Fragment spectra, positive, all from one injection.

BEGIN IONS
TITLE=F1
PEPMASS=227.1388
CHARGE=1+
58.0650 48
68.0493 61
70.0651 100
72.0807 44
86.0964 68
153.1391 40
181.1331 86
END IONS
Ion C11H19N2O3+, likely [M+H]+ of C11H18N2O3; structure open. Likely class: Carboxylic acids and derivatives. Confidence 0.97. Retention 14 s. Energy setting: 50.
Annotated peaks: 181.1331 = C10H17N2O+ loss of CH2O2 | 153.1391 = C9H17N2+ loss of C2H2O3 | 86.0964 = C5H12N+ loss of C6H7NO3 | 72.0807 = C4H10N+ loss of C7H9NO3 | 70.0651 = C4H8N+ loss of C7H11NO3 | 68.0493 = C4H6N+ loss of C7H13NO3 | 58.0650 = C3H8N+ loss of C8H11NO3
Candidates for C11H18N2O3 [M+H]+, with the chance of each: cyclo(L-Leu-L-4-Hyp), CC(C)CC1NC(=O)C2CC(O)CN2C1=O (12%) | CC(C)CC1NC(=O)C2C(O)CCN2C1=O (10%) | CCC(C)C1NC(=O)C2C(O)CCN2C1=O (7%) | CCC(C)C1NC(=O)C2CCC(O)N2C1=O (4%) | Staphyloamide A, CCC(C)C1NC(=O)C2(O)CCCN2C1=O (4%) | not listed (63%)

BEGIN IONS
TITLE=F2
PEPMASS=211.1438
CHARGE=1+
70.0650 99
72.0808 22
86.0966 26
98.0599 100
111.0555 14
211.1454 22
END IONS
Composition C11H19N2O2+; not identified further. Likely class: Carboxylic acids and derivatives. Confidence 1.00. Retention 14 s. Energy setting: 50.
Annotated peaks: 211.1454 = precursor | 111.0555 = C5H7N2O+ loss of C6H12O | 98.0599 = C5H8NO+ loss of C6H11NO | 86.0966 = C5H12N+ loss of C6H7NO2 | 72.0808 = C4H10N+ loss of C7H9NO2 | 70.0650 = C4H8N+ loss of C7H11NO2

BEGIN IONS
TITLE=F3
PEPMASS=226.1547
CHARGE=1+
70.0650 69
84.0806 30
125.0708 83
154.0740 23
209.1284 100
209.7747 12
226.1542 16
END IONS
Ion C11H20N3O2+, likely [M+H]+ of C11H19N3O2; structure open. Confidence 0.82. Retention 14 s. Energy setting: 50.
Annotated peaks: 226.1542 = precursor | 209.1284 = C11H17N2O2+ loss of NH3 | 154.0740 = C7H10N2O2+• | 125.0708 = C6H9N2O+ loss of C5H11NO | 84.0806 = C5H10N+ loss of C6H10N2O2 | 70.0650 = C4H8N+ loss of C7H12N2O2
Candidates for C11H19N3O2 [M+H]+, with the chance of each: NCCCCC1NC(=O)C2CCCN2C1=O (30%) | not listed (70%)

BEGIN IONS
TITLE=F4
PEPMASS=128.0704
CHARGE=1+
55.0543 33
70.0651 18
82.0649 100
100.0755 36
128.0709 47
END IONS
Composition C6H10NO2+; not identified further. Confidence 1.00. Retention 14 s. Energy setting: 50.
Annotated peaks: 128.0709 = precursor | 100.0755 = C5H10NO+ loss of CO | 82.0649 = C5H8N+ loss of CH2O2 | 70.0651 = C4H8N+ loss of C2H2O2 | 55.0543 = C4H7+ loss of C2H3NO2
Candidates, with the chance of each: O=C(O)C1=NCCCC1 as [M+H]+ (31%) | Isoguvacine, O=C(O)C1=CCNCC1 as [M+H]+ (7%) | O=C(O)C1CCC(O)CN1 as [M+H-H2O]+ (4%) | 4-Methylene-proline, C=C1CNC(C(=O)O)C1 as [M+H]+ (4%) | not listed (54%)

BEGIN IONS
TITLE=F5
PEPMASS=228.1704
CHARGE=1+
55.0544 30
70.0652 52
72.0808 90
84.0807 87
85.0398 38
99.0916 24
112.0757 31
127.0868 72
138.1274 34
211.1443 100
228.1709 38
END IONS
Composition C11H22N3O2+; not identified further. Likely class: Carboxylic acids and derivatives. Confidence 0.97. Retention 14 s. Energy setting: 50.
Annotated peaks: 228.1709 = precursor | 211.1443 = C11H19N2O2+ loss of NH3 | 138.1274 = C9H16N+ loss of C2H6N2O2 | 127.0868 = C6H11N2O+ loss of C5H11NO | 112.0757 = C6H10NO+ loss of C5H12N2O | 99.0916 = C5H11N2+ loss of C6H11NO2 | 85.0398 = C3H5N2O+ loss of C8H17NO | 84.0807 = C5H10N+ loss of C6H12N2O2 | 72.0808 = C4H10N+ loss of C7H12N2O2 | 70.0652 = C4H8N+ loss of C7H14N2O2 | 55.0544 = C4H7+ loss of C7H15N3O2
Candidates for C11H21N3O2 [M+H]+, with the chance of each: 3-(4-aminobutyl)-6-propan-2-ylpiperazine-2,5-dione, CC(C)C1NC(=O)C(CCCCN)NC1=O (in silico) (10%) | not listed (90%)

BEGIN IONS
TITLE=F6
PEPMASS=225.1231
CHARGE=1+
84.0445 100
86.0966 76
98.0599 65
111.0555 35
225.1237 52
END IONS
Composition C11H17N2O3+; not identified further. Confidence 0.99. Retention 14 s. Energy setting: 50.
Annotated peaks: 225.1237 = precursor | 111.0555 = C5H7N2O+ loss of C6H10O2 | 98.0599 = C5H8NO+ loss of C6H9NO2 | 86.0966 = C5H12N+ loss of C6H5NO3 | 84.0445 = C4H6NO+ loss of C7H11NO2

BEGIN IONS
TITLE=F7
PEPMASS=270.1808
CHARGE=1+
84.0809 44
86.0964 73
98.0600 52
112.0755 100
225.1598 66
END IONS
Ion formula probably C13H24N3O3+. Likely class: Carboxylic acids and derivatives. Confidence 0.61. Retention 14 s. Energy setting: 50.
Annotated peaks: 225.1598 = C12H21N2O2+ loss of CH3NO | 112.0755 = C6H10NO+ loss of C7H14N2O2 | 98.0600 = C5H8NO+ loss of C8H16N2O2 | 86.0964 = C5H12N+ loss of C8H12N2O3 | 84.0809 = C5H10N+ loss of C8H14N2O3

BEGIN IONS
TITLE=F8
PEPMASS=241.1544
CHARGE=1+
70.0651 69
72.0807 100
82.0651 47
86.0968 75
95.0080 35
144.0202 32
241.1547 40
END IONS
Composition C12H21N2O3+; not identified further. Likely class: Carboxylic acids and derivatives. Confidence 1.00. Retention 15 s. Energy setting: 50.
Annotated peaks: 241.1547 = precursor | 86.0968 = C5H12N+ loss of C7H9NO3 | 82.0651 = C5H8N+ loss of C7H13NO3 | 72.0807 = C4H10N+ loss of C8H11NO3 | 70.0651 = C4H8N+ loss of C8H13NO3

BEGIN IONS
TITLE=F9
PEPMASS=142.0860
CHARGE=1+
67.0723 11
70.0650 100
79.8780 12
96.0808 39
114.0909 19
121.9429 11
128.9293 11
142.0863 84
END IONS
Composition C7H12NO2+; not identified further. Confidence 1.00. Retention 15 s. Energy setting: 50.
Annotated peaks: 142.0863 = precursor | 114.0909 = C6H12NO+ loss of CO | 96.0808 = C6H10N+ loss of CH2O2 | 70.0650 = C4H8N+ loss of C3H4O2

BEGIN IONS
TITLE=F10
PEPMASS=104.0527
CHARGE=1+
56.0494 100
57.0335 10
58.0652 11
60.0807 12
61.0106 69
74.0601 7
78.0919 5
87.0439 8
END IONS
Ion C4H10NS+, likely [M+H]+ of C4H9NS; structure open. Confidence 0.97. Retention 15 s. Energy setting: 50.
Annotated peaks: 61.0106 = C2H5S+ loss of C2H5N | 60.0807 = C3H10N+ loss of CS | 58.0652 = C3H8N+ loss of CH2S | 56.0494 = C3H6N+ loss of CH4S
Candidates for C4H9NS [M+H]+, with the chance of each: CSCCC=N (in silico) (15%) | 1-(methylsulfanylmethyl)aziridine, CSCN1CC1 (8%) | N-(methylsulfanylmethyl)ethenamine, C=CNCSC (7%) | not listed (70%)

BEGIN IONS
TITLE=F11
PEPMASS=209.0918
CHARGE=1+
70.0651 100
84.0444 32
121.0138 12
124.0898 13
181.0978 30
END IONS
Composition C10H13N2O3+; not identified further. Likely class: Carboxylic acids and derivatives. Confidence 1.00. Retention 15 s. Energy setting: 50.
Annotated peaks: 181.0978 = C9H13N2O2+ loss of CO | 84.0444 = C4H6NO+ loss of C6H7NO2 | 70.0651 = C4H8N+ loss of C6H5NO3
Candidates for C10H14N2O4 [M+H-H2O]+, with the chance of each: PyroGlu-Pro, O=C1CCC(C(=O)N2CCCC2C(=O)O)N1 (15%) | not listed (85%)

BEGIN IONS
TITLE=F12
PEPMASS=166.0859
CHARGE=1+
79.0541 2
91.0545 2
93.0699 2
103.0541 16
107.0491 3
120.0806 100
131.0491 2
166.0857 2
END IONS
[M+H]+, C9H11NO2, NC(Cc1ccccc1)C(=O)O, Phenylalanine [level 2]. Retention 16 s. Energy setting: 50.
Annotated peaks: 166.0857 = precursor | 131.0491 = C9H7O+ loss of H2O + NH3 | 120.0806 = C8H10N+ loss of CH2O2 | 107.0491 = C7H7O+ loss of C2H5NO | 103.0541 = C8H7+ loss of CH5NO2 | 93.0699 = C7H9+ loss of C2H3NO2 | 91.0545 = C7H7+ loss of C2H5NO2 | 79.0541 = C6H7+ loss of C3H5NO2

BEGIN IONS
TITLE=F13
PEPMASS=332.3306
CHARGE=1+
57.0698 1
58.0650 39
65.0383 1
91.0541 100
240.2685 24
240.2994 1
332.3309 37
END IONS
Composition C23H42N+; not identified further. Confidence 1.00. Retention 16 s. Energy setting: 50.
Annotated peaks: 332.3309 = precursor | 240.2685 = C16H34N+ loss of C7H8 | 91.0541 = C7H7+ | 58.0650 = C3H8N+

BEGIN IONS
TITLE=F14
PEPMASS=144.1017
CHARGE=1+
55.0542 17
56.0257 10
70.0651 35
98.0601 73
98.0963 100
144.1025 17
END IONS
Composition C7H14NO2+; not identified further. Confidence 1.00. Retention 16 s. Energy setting: 50.
Annotated peaks: 144.1025 = precursor | 98.0963 = C6H12N+ loss of CH2O2 | 98.0601 = C5H8NO+ loss of C2H6O | 70.0651 = C4H8N+ loss of C3H6O2 | 55.0542 = C4H7+ loss of C3H7NO2

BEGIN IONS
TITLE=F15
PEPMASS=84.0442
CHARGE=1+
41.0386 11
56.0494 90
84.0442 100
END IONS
Composition C4H6NO+; not identified further. Confidence 1.00. Retention 16 s. Energy setting: 50.
Annotated peaks: 84.0442 = precursor | 56.0494 = C3H6N+ loss of CO | 41.0386 = C3H5+ loss of HNCO

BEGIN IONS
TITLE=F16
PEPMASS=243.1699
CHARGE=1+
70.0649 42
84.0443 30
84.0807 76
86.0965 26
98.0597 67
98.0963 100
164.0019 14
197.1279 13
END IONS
Composition C12H23N2O3+; not identified further. Confidence 0.96. Retention 16 s. Energy setting: 50.
Annotated peaks: 197.1279 = C10H17N2O2+ loss of C2H6O | 98.0963 = C6H12N+ loss of C6H11NO3 | 98.0597 = C5H8NO+ loss of C7H15NO2 | 86.0965 = C5H12N+ loss of C7H11NO3 | 84.0807 = C5H10N+ loss of C7H13NO3 | 84.0443 = C4H6NO+ loss of C8H17NO2 | 70.0649 = C4H8N+ loss of C8H15NO3

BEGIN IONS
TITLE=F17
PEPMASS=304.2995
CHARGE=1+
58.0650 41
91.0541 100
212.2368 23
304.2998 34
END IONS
Benzododecinium, CCCCCCCCCCCC[N+](C)(C)Cc1ccccc1 or a close isomer (C21H38N, [M]+). Likely class: Benzene and substituted derivatives. Confidence 0.97. Retention 17 s. Energy setting: 50.
Annotated peaks: 304.2998 = precursor | 212.2368 = C14H30N+ loss of C7H8 | 91.0541 = C7H7+ | 58.0650 = C3H8N+
Candidates for C21H38N [M]+, with the chance of each: Benzododecinium, CCCCCCCCCCCC[N+](C)(C)Cc1ccccc1 (97%) | not listed (3%)

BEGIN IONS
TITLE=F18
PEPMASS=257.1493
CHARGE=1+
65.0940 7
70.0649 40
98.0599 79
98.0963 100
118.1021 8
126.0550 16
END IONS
Ion C12H21N2O4+, likely [M+H]+ of C12H20N2O4; structure open. Likely class: Carboxylic acids and derivatives. Confidence 0.75. Retention 17 s. Energy setting: 50.
Annotated peaks: 126.0550 = C6H8NO2+ loss of C6H13NO2 | 98.0963 = C6H12N+ loss of C6H9NO4 | 98.0599 = C5H8NO+ loss of C7H13NO3 | 70.0649 = C4H8N+ loss of C8H13NO4
Candidates for C12H20N2O4 [M+H]+, with the chance of each: CCC(C)C(NC(=O)CN1CCCC1=O)C(=O)O (10%) | CC(C)CC(NC(=O)C1CCCN1C=O)C(=O)O (in silico) (6%) | CCC(C)C(NC(=O)C1CCCN1C=O)C(=O)O (in silico) (5%) | CC(C)CC(NC(=O)CN1CCCC1=O)C(=O)O (3%) | not listed (76%)

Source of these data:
Organism: Escherichia coli
Mass spectrometer: Thermo Orbitrap Exploris 240
Treatment: untreated growth control
Strain: clinical isolate
Time: 0 h
Material: culture supernatant
Title: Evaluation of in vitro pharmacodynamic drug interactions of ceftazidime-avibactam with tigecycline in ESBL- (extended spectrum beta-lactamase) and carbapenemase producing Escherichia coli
